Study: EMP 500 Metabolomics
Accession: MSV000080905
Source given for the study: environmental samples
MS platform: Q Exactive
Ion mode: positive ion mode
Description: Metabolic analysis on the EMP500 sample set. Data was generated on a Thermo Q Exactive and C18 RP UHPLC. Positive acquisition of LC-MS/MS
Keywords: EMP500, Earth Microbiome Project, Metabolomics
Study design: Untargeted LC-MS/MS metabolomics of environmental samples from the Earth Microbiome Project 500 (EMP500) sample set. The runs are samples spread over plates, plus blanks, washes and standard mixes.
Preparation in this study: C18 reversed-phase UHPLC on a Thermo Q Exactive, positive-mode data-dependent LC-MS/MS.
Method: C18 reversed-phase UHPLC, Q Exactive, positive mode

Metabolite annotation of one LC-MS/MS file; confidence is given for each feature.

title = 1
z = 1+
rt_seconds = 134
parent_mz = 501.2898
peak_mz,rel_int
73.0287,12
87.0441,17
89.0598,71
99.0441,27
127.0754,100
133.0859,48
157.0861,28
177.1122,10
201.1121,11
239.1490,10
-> Ion C22H45O12+, likely [M+H]+ of C22H44O12; structure open. (p = 0.84)

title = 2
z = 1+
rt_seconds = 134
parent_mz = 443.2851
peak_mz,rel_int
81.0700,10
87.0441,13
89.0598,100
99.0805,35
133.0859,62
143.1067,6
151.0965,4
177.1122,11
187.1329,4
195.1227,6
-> Ion C20H43O10+, likely [M+H]+ of C20H42O10; structure open. Likely class: Organooxygen compounds. (p = 0.97).
Chance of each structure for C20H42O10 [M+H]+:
  CCC(CO)(COCCOCCOCCO)COCCOCCOCCOCCO (in silico): 0.08
  CCC(COCCOCCO)(COCCOCCO)COCCOCCOCCO: 0.07
  CCC(O)COCCOCCOCCOCCOCCOCCOCCOCCO: 0.04
  OCCOCCOCCOCCOCCCCC(O)COCCOCCOCCO (in silico): 0.03
  other: 0.78

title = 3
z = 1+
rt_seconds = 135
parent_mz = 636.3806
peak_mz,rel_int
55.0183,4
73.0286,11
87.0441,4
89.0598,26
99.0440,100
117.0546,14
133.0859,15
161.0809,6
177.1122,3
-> Ion C27H58NO15+, likely [M+NH4]+ of C27H54O15; structure open. (p = 0.99).
Chance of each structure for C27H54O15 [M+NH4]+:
  O=C(O)CCOCCOCCOCCOCCOCCOCCOCCOCCOCCOCCOCCOCCO: 0.30
  O=C(CCOCCOCCOCCOCCOCCOCCO)OCCOCCOCCOCCOCCOCCO (in silico): 0.04
  O=C(CCOCCOCCOCCOCCOCCOCCOCCOCCOCCOCCOCCO)OCCO (in silico): 0.03
  other: 0.63

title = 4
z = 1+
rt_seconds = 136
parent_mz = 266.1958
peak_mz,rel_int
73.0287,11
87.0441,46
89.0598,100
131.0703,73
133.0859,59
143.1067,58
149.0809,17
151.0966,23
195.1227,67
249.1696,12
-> Ion C12H28NO5+, likely [M+NH4]+ of C12H24O5; structure open. (p = 0.98).
Chance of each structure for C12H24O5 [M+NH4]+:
  C=C(C)COCCOCCOCCOCCO: 0.36
  2-[2-[2-(2-but-1-enoxyethoxy)ethoxy]ethoxy]ethanol, CCC=COCCOCCOCCOCCO: 0.04
  other: 0.60

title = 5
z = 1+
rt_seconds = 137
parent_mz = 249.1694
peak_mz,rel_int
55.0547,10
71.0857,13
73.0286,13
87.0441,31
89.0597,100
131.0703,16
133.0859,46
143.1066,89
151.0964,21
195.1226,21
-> Composition C12H25O5+; not identified further. (p = 1.00)

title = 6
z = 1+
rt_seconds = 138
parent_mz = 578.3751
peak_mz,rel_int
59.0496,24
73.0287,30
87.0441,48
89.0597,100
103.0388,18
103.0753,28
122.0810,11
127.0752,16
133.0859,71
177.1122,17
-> Ion C25H56NO13+, likely [M+NH4]+ of C25H52O13; structure open. (p = 0.94).
Chance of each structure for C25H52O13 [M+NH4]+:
  COCCOCCOCCOCCOCCOCCOCCOCCOCCOCCOCCOCCO: 0.49
  CC(O)COCCOCCOCCOCCOCCOCCOCCOCCOCCOCCOCCO: 0.03
  other: 0.48

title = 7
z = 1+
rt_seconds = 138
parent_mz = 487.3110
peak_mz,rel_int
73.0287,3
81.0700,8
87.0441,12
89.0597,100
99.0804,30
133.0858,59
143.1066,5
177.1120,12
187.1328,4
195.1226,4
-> Composition C22H47O11+; not identified further. (p = 0.98)

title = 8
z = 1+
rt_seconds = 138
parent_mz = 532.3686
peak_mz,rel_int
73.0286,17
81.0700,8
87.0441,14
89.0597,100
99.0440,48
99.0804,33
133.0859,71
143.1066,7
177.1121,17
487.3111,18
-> Ion C24H54NO11+, likely [M+NH4]+ of C24H50O11; structure open. Likely class: Organooxygen compounds. (p = 0.95).
Chance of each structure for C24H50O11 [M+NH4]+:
  CCCCOCCOCCOCCOCCOCCOCCOCCOCCOCCOCCO: 0.10
  CC(C)CC(O)COCCOCCOCCOCCOCCOCCOCCOCCOCCO: 0.04
  other: 0.86

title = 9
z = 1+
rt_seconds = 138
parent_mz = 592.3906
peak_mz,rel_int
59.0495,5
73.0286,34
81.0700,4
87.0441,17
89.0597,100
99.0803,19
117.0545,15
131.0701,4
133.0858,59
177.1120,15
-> Ion C26H58NO13+, likely [M+NH4]+ of C26H54O13; structure open. (p = 0.94)

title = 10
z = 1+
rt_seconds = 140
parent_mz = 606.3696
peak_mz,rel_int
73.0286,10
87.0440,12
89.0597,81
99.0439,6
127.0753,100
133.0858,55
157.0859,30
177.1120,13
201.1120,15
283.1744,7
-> Ion C26H56NO14+, likely [M+NH4]+ of C26H52O14; structure open. (p = 0.90)

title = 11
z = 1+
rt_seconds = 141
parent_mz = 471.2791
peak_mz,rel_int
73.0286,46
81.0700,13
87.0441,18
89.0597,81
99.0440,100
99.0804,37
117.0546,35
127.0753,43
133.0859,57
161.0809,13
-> Ion C21H43O11+, likely [M+H]+ of C21H42O11; structure open. (p = 0.98)

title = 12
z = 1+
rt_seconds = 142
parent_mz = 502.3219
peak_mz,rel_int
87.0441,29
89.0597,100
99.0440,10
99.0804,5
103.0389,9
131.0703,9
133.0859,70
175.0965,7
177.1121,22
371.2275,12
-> Composition C22H48NO11+; not identified further. (p = 1.00).
Chance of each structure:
  NCCOCCOCCOCCOCCOCCOCCOCCOCCOCCOCCO as [M+H]+: 0.14
  C=COCCOCCOCCOCCOCCOCCOCCOCCOCCOCCO as [M+NH4]+: 0.14
  1,4,7,10,13,16,19,22,25,28,31-undecaoxacyclotritriacontane, C1COCCOCCOCCOCCOCCOCCOCCOCCOCCOCCO1 as [M+NH4]+: 0.06
  CC(C)(C)OC(=O)COCCOCCOCCOCCOCCOCCOCCOCCO as [M+NH4]+: 0.03
  other: 0.63

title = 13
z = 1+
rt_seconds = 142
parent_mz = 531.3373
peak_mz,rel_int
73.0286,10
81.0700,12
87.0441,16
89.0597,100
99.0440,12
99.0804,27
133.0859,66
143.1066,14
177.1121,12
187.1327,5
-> Composition C24H51O12+; not identified further. (p = 0.98)

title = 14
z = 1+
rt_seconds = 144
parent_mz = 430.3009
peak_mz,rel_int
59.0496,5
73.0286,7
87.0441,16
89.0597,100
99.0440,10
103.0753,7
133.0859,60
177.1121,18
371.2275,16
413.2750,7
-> Ion C19H44NO9+, likely [M+NH4]+ of C19H40O9; structure open. Likely class: Organooxygen compounds. (p = 0.95).
Chance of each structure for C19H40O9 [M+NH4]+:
  CC(CO)OCC(C)OCC(C)OCCOCCOCCOCCOCCO (in silico): 0.15
  CCCOCCOCCOCCOCCOCCOCCOCCOCCO: 0.07
  CC(C)OCCOCCOCCOCCOCCOCCOCCOCCO: 0.04
  CC(O)COC(C)COC(C)COCCOCCOCCOCCOCCO (in silico): 0.03
  other: 0.71

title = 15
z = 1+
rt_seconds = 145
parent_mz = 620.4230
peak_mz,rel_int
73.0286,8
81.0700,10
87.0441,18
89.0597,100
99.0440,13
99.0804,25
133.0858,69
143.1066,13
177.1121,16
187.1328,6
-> Ion C28H62NO13+, likely [M+NH4]+ of C28H58O13; structure open. Likely class: Organooxygen compounds. (p = 0.94).
Chance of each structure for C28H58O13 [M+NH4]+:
  CCCCOCCOCCOCCOCCOCCOCCOCCOCCOCCOCCOCCOCCO: 0.10
  OCCOCCOCCOCCOCCOCCCCOCCCCOCCOCCOCCOCCOCCO: 0.04
  other: 0.86

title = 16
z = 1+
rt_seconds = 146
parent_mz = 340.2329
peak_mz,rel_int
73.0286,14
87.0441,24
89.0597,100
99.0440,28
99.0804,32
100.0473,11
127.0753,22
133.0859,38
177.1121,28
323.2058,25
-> Ion C15H34NO7+, likely [M+NH4]+ of C15H30O7; structure open. Likely class: Organooxygen compounds. (p = 0.99)

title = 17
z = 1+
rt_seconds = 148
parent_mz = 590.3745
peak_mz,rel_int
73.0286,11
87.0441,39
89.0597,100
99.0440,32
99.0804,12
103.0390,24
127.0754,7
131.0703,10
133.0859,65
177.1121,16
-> Ion C26H56NO13+, likely [M+NH4]+ of C26H52O13; structure open. (p = 0.97)

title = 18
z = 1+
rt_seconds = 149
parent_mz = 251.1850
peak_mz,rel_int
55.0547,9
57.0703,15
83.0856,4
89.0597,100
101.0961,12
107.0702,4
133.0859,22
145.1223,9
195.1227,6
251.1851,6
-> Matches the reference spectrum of Tetraethyleneglycol monobutyl ether. Formula C12H26O5, ion [M+H]+, structure CCCCOCCOCCOCCOCCO.

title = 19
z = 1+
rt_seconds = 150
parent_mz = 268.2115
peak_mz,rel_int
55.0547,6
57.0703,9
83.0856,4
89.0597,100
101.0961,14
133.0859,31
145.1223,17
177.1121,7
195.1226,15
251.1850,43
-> C12H26O5, seen as [M+NH4]+; assigned to Tetraethyleneglycol monobutyl ether, CCCCOCCOCCOCCOCCO. (p = 0.92).
Chance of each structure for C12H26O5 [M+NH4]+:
  Tetraethyleneglycol monobutyl ether, CCCCOCCOCCOCCOCCO: 0.92
  other: 0.08

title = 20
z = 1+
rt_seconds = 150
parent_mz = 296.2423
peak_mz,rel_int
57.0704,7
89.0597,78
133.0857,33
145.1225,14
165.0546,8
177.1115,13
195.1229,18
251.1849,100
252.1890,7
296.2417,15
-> Ion C14H34NO5+, likely [M+NH4]+ of C14H30O5; structure open. (p = 0.96).
Chance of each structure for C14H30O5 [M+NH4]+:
  1-[2-[2-[2-(2-ethoxyethoxy)ethoxy]ethoxy]ethoxy]butane, CCCCOCCOCCOCCOCCOCC: 0.36
  other: 0.64

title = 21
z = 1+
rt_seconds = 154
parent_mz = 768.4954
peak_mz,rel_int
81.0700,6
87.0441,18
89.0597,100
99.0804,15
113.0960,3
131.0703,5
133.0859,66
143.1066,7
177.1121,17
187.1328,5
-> Ion C34H74NO17+, likely [M+NH4]+ of C34H70O17; structure open. Likely class: Organooxygen compounds. (p = 0.92).
Chance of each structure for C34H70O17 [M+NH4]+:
  CCC(CO)(COCCOCCOCCOCCOCCOCCOCCO)COCCOCCOCCOCCOCCOCCOCCO (in silico): 0.07
  CCC(COCCOCCOCCOCCO)(COCCOCCOCCOCCOCCO)COCCOCCOCCOCCOCCO (in silico): 0.04
  other: 0.89

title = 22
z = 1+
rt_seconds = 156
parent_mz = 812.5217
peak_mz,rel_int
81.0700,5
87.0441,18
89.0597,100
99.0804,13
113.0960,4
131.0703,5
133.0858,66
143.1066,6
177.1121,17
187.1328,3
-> Ion C36H78NO18+, likely [M+NH4]+ of C36H74O18; structure open. (p = 0.91).
Chance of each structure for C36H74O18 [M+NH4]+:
  CCC(COCCOCCOCCOCCOCCO)(COCCOCCOCCOCCOCCO)COCCOCCOCCOCCOCCO: 0.30
  CCC(COCCOCCOCCOCCO)(COCCOCCOCCOCCO)COCCOCCOCCOCCOCCOCCOCCO (in silico): 0.05
  CCC(CO)(COCCOCCOCCOCCOCCOCCOCCO)COCCOCCOCCOCCOCCOCCOCCOCCO (in silico): 0.04
  other: 0.61

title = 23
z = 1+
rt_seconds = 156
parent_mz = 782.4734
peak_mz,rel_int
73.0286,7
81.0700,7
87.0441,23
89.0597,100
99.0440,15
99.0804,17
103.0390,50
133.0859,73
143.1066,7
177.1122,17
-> Ion C34H72NO18+, likely [M+NH4]+ of C34H68O18; structure open. (p = 0.95)

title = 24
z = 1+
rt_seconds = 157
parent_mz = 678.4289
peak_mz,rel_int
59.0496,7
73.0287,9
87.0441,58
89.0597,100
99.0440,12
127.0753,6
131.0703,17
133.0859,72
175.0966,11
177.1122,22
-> Ion C30H64NO15+, likely [M+NH4]+ of C30H60O15; structure open. (p = 0.96)

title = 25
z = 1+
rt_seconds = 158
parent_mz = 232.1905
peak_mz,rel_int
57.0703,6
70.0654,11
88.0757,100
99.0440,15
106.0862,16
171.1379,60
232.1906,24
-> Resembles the [M+H]+ spectrum of Lauryl diethanolamide (CCCCCCCCCCCC(=O)N(CCO)CCO, m/z 288.2533); the precursor differs by -C4H8. So [M+H]+ of C12H25NO3. Likely change: C4H8 fewer (shorter chain). Treat the relationship as a lead only.

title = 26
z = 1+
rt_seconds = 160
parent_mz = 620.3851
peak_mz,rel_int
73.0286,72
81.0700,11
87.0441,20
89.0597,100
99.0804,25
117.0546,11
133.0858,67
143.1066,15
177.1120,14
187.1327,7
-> Ion C27H58NO14+, likely [M+NH4]+ of C27H54O14; structure open. (p = 0.96)

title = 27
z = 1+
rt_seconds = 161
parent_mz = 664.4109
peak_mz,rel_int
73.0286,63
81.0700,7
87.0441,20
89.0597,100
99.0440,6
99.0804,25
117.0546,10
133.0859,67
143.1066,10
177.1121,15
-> Ion C29H62NO15+, likely [M+NH4]+ of C29H58O15; structure open. (p = 0.94).
Chance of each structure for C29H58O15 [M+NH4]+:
  CCOC(=O)CCOCCOCCOCCOCCOCCOCCOCCOCCOCCOCCOCCOCCO: 0.14
  CC1(C)OCC(COCOCCOCCOCCOCCOCCOCCOCCOCCOCCOCCOCCO)O1: 0.07
  OCCOCCOCCOCCOCCOCCOCCOCCOCCOCCOCCOCCOCCOCC1CO1: 0.04
  other: 0.75

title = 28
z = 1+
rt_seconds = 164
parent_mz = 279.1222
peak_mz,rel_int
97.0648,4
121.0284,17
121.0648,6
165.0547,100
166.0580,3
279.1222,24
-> Composition C15H19O5+; not identified further. (p = 1.00)

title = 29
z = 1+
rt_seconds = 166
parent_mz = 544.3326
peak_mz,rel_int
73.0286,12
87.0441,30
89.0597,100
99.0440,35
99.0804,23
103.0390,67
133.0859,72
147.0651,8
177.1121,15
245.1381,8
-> Ion C24H50NO12+, likely [M+NH4]+ of C24H46O12; structure open. (p = 0.99)

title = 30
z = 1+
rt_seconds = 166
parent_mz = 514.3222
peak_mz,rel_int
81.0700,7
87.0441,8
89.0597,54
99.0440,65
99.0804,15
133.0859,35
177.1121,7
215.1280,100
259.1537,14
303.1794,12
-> Ion C23H48NO11+, likely [M+NH4]+ of C23H44O11; structure open. (p = 0.93)

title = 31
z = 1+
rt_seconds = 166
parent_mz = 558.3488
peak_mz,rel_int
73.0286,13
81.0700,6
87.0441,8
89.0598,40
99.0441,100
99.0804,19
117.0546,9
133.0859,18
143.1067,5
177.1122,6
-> Ion C25H52NO12+, likely [M+NH4]+ of C25H48O12; structure open. (p = 0.97)

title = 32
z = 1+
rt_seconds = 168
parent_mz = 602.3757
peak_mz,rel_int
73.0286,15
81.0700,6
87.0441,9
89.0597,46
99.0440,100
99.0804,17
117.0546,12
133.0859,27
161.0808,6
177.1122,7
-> Ion C27H56NO13+, likely [M+NH4]+ of C27H52O13; structure open. (p = 0.98)

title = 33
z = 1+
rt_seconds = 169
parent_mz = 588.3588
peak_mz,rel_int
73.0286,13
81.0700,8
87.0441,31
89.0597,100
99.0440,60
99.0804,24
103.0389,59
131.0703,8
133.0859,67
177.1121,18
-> Level 4: C26H50O13 | [M+NH4]+.

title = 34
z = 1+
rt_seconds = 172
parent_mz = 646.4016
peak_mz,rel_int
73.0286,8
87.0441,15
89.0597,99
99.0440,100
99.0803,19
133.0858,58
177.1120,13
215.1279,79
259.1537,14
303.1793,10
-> Ion C29H60NO14+, likely [M+NH4]+ of C29H56O14; structure open. (p = 0.95).
Chance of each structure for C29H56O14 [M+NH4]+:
  C#CCOCCOCCOCCOCCOCCOCCOCCOCCOCCOCCOCCOCCOCCO: 0.21
  other: 0.79

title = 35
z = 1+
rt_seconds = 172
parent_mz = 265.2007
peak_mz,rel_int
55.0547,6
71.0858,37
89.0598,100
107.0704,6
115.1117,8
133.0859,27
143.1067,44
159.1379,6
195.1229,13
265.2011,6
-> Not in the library, but it fragments like Tetraethyleneglycol monobutyl ether (CCCCOCCOCCOCCOCCO) offset by +14.0157 = +CH2. Formula C13H28O5, [M+H]+. Likely change: one more CH2 (methylated form or homolog). The link is tentative.

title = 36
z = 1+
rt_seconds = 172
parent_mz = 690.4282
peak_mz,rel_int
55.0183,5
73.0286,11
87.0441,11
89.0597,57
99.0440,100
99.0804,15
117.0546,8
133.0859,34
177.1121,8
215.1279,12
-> Ion C31H64NO15+, likely [M+NH4]+ of C31H60O15; structure open. Likely class: Organooxygen compounds. (p = 0.98).
Chance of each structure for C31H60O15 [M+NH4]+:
  C#CCOCCOCCOCCOCCOCCOCCOCCOCCOCCOCCOCCOCCOCCOCCO: 0.19
  C=CC(=O)OCCOCCOCCOCCOCCOCCOCCOCCOCCOCCOCCOCCOCCOCC: 0.06
  other: 0.75

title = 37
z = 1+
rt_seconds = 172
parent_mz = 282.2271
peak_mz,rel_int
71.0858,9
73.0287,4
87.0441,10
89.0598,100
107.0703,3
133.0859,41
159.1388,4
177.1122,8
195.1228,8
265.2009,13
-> Ion C13H32NO5+, likely [M+NH4]+ of C13H28O5; structure open. (p = 0.99)

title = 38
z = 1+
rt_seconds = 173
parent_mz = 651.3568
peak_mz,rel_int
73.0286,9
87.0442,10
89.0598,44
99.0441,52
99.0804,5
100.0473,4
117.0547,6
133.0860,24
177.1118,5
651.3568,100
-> Ion C29H56NaO14+, likely [M+Na]+ of C29H56O14; structure open. This ion alone may not settle the call. (p = 0.92)
